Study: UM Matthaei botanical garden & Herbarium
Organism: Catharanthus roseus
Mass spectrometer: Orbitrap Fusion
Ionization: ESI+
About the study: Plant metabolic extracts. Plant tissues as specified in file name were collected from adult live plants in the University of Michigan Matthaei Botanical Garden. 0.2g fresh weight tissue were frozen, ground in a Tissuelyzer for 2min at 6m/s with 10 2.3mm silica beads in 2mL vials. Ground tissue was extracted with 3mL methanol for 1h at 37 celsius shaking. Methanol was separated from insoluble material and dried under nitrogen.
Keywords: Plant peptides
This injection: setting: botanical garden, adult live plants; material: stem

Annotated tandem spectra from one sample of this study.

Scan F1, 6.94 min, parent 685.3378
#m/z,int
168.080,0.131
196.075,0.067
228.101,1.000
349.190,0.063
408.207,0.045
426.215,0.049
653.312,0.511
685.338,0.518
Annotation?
Fragment formulas: 653.312 C41H41N4O4+, 228.101 C14H14NO2+, 168.080 C12H10N+. Ion formula C42H45N4O5+; adduct and structure open.

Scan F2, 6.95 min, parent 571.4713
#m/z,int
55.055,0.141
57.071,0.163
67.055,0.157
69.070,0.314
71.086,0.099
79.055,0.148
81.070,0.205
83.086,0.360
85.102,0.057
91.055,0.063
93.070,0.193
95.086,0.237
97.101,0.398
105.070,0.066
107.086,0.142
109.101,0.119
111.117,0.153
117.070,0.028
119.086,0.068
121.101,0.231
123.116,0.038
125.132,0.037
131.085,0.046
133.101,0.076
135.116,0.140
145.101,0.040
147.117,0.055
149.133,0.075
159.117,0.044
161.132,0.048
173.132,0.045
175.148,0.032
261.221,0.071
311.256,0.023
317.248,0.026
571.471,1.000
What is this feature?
Peaks explained: 121.101 C9H13+, 97.101 C7H13+, 95.086 C7H11+, 83.086 C6H11+, 81.070 C6H9+, 69.070 C5H9+. Ion formula C37H63O4+; adduct and structure open. Likely class: Glycerolipids.

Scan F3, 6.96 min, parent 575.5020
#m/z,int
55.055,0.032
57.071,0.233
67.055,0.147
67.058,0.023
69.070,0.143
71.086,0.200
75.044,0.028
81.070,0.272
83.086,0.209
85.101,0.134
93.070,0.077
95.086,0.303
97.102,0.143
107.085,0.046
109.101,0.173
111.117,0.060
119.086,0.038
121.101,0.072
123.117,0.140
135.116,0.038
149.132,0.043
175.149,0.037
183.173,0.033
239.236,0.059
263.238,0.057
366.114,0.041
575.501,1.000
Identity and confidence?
C37H67O4+; most likely C37H68O5 as [M+H-H2O]+. No structure assigned. Likely class: Glycerolipids.

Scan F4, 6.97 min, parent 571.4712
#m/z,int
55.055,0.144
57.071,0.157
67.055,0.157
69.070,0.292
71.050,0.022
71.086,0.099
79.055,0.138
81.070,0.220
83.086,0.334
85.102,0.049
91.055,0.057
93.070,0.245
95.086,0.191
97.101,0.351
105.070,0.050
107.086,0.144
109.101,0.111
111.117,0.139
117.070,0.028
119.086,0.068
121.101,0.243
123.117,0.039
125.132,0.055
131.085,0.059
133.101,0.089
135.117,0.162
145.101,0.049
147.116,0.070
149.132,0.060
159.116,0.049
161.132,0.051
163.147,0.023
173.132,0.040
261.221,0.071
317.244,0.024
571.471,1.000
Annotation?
Assigned ions: 97.101 C7H13+, 83.086 C6H11+, 69.070 C5H9+. Ion formula C37H63O4+; adduct and structure open. Likely class: Glycerolipids.

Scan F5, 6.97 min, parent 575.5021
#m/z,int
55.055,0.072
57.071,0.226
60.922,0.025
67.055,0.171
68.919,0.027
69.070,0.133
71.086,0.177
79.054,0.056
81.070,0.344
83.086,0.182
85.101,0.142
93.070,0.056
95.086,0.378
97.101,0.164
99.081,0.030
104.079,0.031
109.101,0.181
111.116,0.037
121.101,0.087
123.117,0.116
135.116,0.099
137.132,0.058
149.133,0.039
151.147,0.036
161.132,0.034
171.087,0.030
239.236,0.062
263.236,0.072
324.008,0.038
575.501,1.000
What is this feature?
Fragment formulas: 109.101 C8H13+, 95.086 C7H11+, 83.086 C6H11+, 81.070 C6H9+, 71.086 C5H11+, 57.071 C4H9+. C37H67O4+; most likely C37H68O5 as [M+H-H2O]+. No structure assigned. Likely class: Glycerolipids.

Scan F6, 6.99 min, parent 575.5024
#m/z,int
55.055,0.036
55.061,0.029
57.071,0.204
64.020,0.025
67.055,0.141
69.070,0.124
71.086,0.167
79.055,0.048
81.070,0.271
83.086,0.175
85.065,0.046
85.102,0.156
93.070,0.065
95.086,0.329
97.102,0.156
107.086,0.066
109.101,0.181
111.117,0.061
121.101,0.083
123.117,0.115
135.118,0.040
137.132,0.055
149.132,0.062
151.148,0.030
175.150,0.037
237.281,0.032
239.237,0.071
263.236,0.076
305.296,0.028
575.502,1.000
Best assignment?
Main product ions: 95.086 C7H11+, 81.070 C6H9+, 57.071 C4H9+. C37H67O4+; most likely C37H68O5 as [M+H-H2O]+. No structure assigned. Likely class: Glycerolipids.

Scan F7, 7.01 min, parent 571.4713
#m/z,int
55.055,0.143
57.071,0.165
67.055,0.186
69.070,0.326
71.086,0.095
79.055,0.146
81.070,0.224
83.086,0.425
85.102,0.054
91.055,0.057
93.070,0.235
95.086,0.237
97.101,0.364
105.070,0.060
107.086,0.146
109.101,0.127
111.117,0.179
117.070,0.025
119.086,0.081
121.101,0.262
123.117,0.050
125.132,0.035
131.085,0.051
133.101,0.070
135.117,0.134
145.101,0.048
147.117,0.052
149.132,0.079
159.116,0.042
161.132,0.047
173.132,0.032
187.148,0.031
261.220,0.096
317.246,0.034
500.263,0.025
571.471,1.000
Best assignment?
Ion formula C37H63O4+; adduct and structure open. Likely class: Glycerolipids.

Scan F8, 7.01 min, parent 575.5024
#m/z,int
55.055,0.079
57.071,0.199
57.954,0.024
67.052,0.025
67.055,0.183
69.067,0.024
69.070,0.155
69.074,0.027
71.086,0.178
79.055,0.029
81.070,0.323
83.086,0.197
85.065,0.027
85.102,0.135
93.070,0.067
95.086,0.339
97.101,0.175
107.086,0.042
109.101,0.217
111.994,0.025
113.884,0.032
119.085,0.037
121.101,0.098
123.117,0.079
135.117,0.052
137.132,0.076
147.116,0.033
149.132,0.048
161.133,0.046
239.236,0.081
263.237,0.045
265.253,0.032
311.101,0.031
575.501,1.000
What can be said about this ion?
C37H67O4+; most likely C37H68O5 as [M+H-H2O]+. No structure assigned. Likely class: Glycerolipids.
